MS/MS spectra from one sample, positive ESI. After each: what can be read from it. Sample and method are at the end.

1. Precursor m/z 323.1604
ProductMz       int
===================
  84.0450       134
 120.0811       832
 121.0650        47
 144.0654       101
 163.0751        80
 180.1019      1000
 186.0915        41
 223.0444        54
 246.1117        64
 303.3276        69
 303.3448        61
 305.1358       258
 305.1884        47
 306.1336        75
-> Likely formula C16H22N2O5 ([M+H]+, ion C16H23N2O5+). Class: Carboxylic acids and derivatives. Estimated probability 0.96. RT 6.4 min.
Possible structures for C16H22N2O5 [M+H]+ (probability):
COC(=O)C(N)CCC(=O)NC(Cc1ccccc1)C(=O)OC (in silico) (19%)
not listed (81%)
Peaks:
84.0450 = C4H6NO+
120.0811 = C8H10N+
121.0650 = C8H9O+
144.0654 = C6H10NO3+
163.0751 = C10H11O2+
180.1019 = C10H14NO2+
186.0915 = C12H12NO+
306.1336 = C16H20NO5+

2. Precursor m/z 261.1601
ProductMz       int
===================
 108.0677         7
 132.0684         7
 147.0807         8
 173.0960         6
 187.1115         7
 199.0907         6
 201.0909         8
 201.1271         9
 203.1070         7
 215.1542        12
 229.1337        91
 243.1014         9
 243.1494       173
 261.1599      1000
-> The ion is C15H21N2O2+. Estimated probability 0.96. RT 6.6 min.
Peaks:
147.0807 = C10H11O+
201.0909 = C13H13O2+
201.1271 = C14H17O+
203.1070 = C13H15O2+
215.1542 = C14H19N2+
229.1337 = C14H17N2O+
243.1494 = C15H19N2O+
261.1599 = precursor

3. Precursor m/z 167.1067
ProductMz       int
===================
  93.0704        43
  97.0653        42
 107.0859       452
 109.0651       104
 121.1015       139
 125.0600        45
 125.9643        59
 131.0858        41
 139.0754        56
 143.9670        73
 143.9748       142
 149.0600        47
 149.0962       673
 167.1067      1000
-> The ion is C10H15O2+. Estimated probability 1.00. RT 6.5 min.
Peaks:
93.0704 = C7H9+
97.0653 = C6H9O+
107.0859 = C8H11+
109.0651 = C7H9O+
121.1015 = C9H13+
125.0600 = C7H9O2+
131.0858 = C10H11+
139.0754 = C8H11O2+
149.0962 = C10H13O+
167.1067 = precursor

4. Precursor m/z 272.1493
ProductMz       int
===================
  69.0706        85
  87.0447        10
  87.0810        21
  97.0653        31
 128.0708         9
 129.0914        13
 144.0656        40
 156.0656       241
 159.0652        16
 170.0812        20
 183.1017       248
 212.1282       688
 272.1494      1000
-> Ion formula probably C13H22NO5+. Class: Carboxylic acids and derivatives. Estimated probability 0.80. RT 6.1 min.
Peaks:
69.0706 = C5H9+
97.0653 = C6H9O+
144.0656 = C6H10NO3+
156.0656 = C7H10NO3+
183.1017 = C10H15O3+
212.1282 = C11H18NO3+
272.1494 = precursor

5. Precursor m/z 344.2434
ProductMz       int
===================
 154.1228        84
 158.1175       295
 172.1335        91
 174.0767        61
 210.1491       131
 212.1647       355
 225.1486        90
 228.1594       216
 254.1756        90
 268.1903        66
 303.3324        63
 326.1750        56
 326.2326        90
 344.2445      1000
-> The ion is C18H34NO5+. Estimated probability 0.95. RT 6.1 min.
Peaks:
154.1228 = C9H16NO+
158.1175 = C8H16NO2+
172.1335 = C9H18NO2+
174.0767 = C7H12NO4+
210.1491 = C12H20NO2+
212.1647 = C12H22NO2+
225.1486 = C13H21O3+
228.1594 = C12H22NO3+
254.1756 = C14H24NO3+
326.2326 = C18H32NO4+
344.2445 = precursor

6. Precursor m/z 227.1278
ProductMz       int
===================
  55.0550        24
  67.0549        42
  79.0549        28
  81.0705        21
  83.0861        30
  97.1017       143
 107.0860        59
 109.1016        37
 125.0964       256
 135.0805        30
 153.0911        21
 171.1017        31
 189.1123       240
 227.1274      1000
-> The ion is C12H19O4+. Estimated probability 1.00. RT 6.3 min.
Peaks:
55.0550 = C4H7+
67.0549 = C5H7+
79.0549 = C6H7+
81.0705 = C6H9+
83.0861 = C6H11+
97.1017 = C7H13+
107.0860 = C8H11+
109.1016 = C8H13+
125.0964 = C8H13O+
135.0805 = C9H11O+
153.0911 = C9H13O2+
171.1017 = C9H15O3+
189.1123 = C9H17O4+
227.1274 = precursor

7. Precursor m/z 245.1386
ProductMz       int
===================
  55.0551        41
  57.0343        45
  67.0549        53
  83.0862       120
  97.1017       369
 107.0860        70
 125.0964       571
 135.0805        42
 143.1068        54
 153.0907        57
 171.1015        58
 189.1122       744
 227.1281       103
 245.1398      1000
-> Level 3: related to the [M+H]+ ion of Diethyl 2-methyl-3-oxosuccinate, CCOC(=O)C(=O)C(C)C(=O)OCC, with +C3H6 (+42.0470 Da). That gives C12H20O5 ([M+H]+). The scaffold is a hypothesis. RT 5.9 min.
Peaks:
55.0551 = C4H7+
57.0343 = C3H5O+
67.0549 = C5H7+
83.0862 = C6H11+
97.1017 = C7H13+
107.0860 = C8H11+
125.0964 = C8H13O+
135.0805 = C9H11O+
153.0907 = C9H13O2+
171.1015 = C9H15O3+
189.1122 = C9H17O4+
245.1398 = precursor

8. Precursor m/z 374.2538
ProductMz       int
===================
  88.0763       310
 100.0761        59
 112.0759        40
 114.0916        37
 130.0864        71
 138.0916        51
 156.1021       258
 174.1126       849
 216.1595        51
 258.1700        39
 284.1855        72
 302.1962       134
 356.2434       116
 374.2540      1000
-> Likely formula C19H35NO6 ([M+H]+, ion C19H36NO6+). Estimated probability 0.82. RT 6.8 min.
Peaks:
88.0763 = C4H10NO+
100.0761 = C5H10NO+
112.0759 = C6H10NO+
114.0916 = C6H12NO+
130.0864 = C6H12NO2+
138.0916 = C8H12NO+
156.1021 = C8H14NO2+
174.1126 = C8H16NO3+
216.1595 = C11H22NO3+
258.1700 = C13H24NO4+
284.1855 = C15H26NO4+
302.1962 = C15H28NO5+
356.2434 = C19H34NO5+
374.2540 = precursor

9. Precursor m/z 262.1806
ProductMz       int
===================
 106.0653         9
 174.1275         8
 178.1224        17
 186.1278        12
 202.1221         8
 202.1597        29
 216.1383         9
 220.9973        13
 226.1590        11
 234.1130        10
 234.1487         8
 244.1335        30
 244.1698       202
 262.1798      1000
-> The ion is C16H24NO2+. Estimated probability 1.00. RT 6.3 min.
Peaks:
106.0653 = C7H8N+
178.1224 = C11H16NO+
186.1278 = C13H16N+
202.1597 = C14H20N+
216.1383 = C14H18NO+
226.1590 = C16H20N+
234.1487 = C14H20NO2+
244.1698 = C16H22NO+
262.1798 = precursor

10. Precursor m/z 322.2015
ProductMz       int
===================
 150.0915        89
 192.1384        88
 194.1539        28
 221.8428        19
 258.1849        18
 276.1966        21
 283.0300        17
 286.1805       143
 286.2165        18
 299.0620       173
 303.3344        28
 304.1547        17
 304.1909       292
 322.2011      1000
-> The ion is C18H28NO4+. Estimated probability 0.95. RT 6.1 min.
Peaks:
150.0915 = C9H12NO+
192.1384 = C12H18NO+
194.1539 = C12H20NO+
258.1849 = C17H24NO+
276.1966 = C17H26NO2+
286.1805 = C18H24NO2+
304.1909 = C18H26NO3+
322.2011 = precursor

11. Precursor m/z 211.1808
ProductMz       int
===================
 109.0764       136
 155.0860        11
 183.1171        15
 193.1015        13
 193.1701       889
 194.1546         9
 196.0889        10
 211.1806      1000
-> The ion is C12H23N2O+. Estimated probability 0.93. RT 6.6 min.
Peaks:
109.0764 = C6H9N2+
193.1701 = C12H21N2+
211.1806 = precursor

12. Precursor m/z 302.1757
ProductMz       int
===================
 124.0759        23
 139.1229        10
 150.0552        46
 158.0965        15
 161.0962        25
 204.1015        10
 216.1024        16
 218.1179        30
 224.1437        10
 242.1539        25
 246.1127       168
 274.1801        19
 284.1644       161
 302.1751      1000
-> Likely formula C18H23NO3 ([M+H]+, ion C18H24NO3+). Estimated probability 0.95. RT 6.4 min.
Peaks:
124.0759 = C7H10NO+
150.0552 = C8H8NO2+
158.0965 = C11H12N+
161.0962 = C11H13O+
204.1015 = C12H14NO2+
216.1024 = C13H14NO2+
218.1179 = C13H16NO2+
224.1437 = C16H18N+
242.1539 = C16H20NO+
246.1127 = C14H16NO3+
274.1801 = C17H24NO2+
284.1644 = C18H22NO2+
302.1751 = precursor

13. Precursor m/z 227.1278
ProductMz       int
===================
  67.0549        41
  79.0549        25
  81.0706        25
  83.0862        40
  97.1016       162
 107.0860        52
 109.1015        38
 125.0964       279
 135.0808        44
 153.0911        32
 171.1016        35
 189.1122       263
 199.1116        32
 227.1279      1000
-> The ion is C12H19O4+. Estimated probability 0.99. RT 6.8 min.
Peaks:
67.0549 = C5H7+
79.0549 = C6H7+
81.0706 = C6H9+
83.0862 = C6H11+
97.1016 = C7H13+
107.0860 = C8H11+
109.1015 = C8H13+
125.0964 = C8H13O+
135.0808 = C9H11O+
153.0911 = C9H13O2+
171.1016 = C9H15O3+
189.1122 = C9H17O4+
227.1279 = precursor

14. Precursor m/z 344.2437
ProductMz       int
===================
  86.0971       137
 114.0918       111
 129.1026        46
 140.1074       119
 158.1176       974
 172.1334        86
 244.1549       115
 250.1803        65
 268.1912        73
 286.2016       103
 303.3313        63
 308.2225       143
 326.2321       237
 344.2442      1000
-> The ion is C18H34NO5+. Estimated probability 0.99. RT 6.5 min.
Peaks:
86.0971 = C5H12N+
114.0918 = C6H12NO+
140.1074 = C8H14NO+
158.1176 = C8H16NO2+
172.1334 = C9H18NO2+
244.1549 = C12H22NO4+
250.1803 = C15H24NO2+
268.1912 = C15H26NO3+
286.2016 = C15H28NO4+
308.2225 = C18H30NO3+
344.2442 = precursor

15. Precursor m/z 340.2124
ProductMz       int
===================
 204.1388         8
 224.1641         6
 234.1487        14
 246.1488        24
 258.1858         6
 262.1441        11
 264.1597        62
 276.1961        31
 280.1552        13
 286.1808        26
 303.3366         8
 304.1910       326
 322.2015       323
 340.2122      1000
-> Likely formula C18H29NO5 ([M+H]+, ion C18H30NO5+). Estimated probability 0.97. RT 6.3 min.
Peaks:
234.1487 = C14H20NO2+
246.1488 = C15H20NO2+
264.1597 = C15H22NO3+
276.1961 = C17H26NO2+
280.1552 = C15H22NO4+
286.1808 = C18H24NO2+
304.1910 = C18H26NO3+
322.2015 = C18H28NO4+
340.2122 = precursor

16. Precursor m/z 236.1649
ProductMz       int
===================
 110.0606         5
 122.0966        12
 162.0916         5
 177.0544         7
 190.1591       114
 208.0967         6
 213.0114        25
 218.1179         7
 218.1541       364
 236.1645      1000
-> Likely formula C14H21NO2 ([M+H]+, ion C14H22NO2+). Class: Pyridines and derivatives. Estimated probability 0.99. RT 6.3 min.
Peaks:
190.1591 = C13H20N+
218.1541 = C14H20NO+
236.1645 = precursor

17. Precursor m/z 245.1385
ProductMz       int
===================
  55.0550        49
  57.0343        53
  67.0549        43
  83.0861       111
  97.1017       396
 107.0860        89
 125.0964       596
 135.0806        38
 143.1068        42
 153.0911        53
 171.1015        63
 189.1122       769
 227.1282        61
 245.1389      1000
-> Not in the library, but it fragments like Diethyl 2-methyl-3-oxosuccinate (CCOC(=O)C(=O)C(C)C(=O)OCC) offset by +42.0470 = +C3H6. Ion C12H21O5+, neutral C12H20O5. Treat the relationship as a lead only. RT 6.3 min.
Peaks:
55.0550 = C4H7+
57.0343 = C3H5O+
67.0549 = C5H7+
83.0861 = C6H11+
97.1017 = C7H13+
107.0860 = C8H11+
125.0964 = C8H13O+
135.0806 = C9H11O+
153.0911 = C9H13O2+
171.1015 = C9H15O3+
189.1122 = C9H17O4+
245.1389 = precursor

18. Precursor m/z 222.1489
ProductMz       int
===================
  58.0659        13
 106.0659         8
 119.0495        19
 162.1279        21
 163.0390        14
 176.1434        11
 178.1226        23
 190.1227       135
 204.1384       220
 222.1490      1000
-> The ion is C13H20NO2+. Estimated probability 0.99. RT 6.1 min.
Peaks:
58.0659 = C3H8N+
119.0495 = C8H7O+
162.1279 = C11H16N+
176.1434 = C12H18N+
178.1226 = C11H16NO+
190.1227 = C12H16NO+
204.1384 = C13H18NO+
222.1490 = precursor

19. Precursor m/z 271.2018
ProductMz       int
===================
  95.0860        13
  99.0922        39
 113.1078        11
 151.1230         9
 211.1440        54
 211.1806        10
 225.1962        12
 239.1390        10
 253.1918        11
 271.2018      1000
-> Ion formula probably C14H27N2O3+. Class: Carboxylic acids and derivatives. Estimated probability 0.90. RT 6.0 min.
Possible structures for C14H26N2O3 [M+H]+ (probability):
6-(2-oxo-5-pentylimidazolidin-4-yl)hexanoic acid, CCCCCC1NC(=O)NC1CCCCCC(=O)O (14%)
not listed (86%)
Peaks:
95.0860 = C7H11+
99.0922 = C5H11N2+
113.1078 = C6H13N2+
151.1230 = C9H15N2+
211.1440 = C11H19N2O2+
211.1806 = C12H23N2O+
225.1962 = C13H25N2O+
253.1918 = C14H25N2O2+
271.2018 = precursor

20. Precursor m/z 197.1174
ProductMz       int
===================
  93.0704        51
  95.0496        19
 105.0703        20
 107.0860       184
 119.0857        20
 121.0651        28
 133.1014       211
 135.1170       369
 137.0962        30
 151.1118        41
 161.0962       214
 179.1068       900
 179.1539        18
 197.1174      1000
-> Level 2: Loliolide | C11H16O3 | [M+H]+ | CC1(C)CC(O)CC2(C)OC(=O)C=C12 No standard was run, so an isomer is possible. (Benzofurans). RT 6.4 min.
Peaks:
93.0704 = C7H9+
95.0496 = C6H7O+
105.0703 = C8H9+
107.0860 = C8H11+
119.0857 = C9H11+
121.0651 = C8H9O+
133.1014 = C10H13+
135.1170 = C10H15+
137.0962 = C9H13O+
151.1118 = C10H15O+
161.0962 = C11H13O+
179.1068 = C11H15O2+
197.1174 = precursor

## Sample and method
Listed for the study as a whole: Synechococcus, environmental samples
Acquired on: Orbitrap QExactive HF
Preparation in this study: Solid-phase extracted DOM and algal extracts, reversed-phase LC, Orbitrap Q Exactive HF, positive mode MS2.
Study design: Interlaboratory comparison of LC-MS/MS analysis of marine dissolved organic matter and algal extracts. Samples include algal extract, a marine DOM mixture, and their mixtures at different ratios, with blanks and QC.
This injection: material: algal extract
Data set: DOM Interlab-LCMS 2021 - lab15
Tags: DOM, Interlab Study
MassIVE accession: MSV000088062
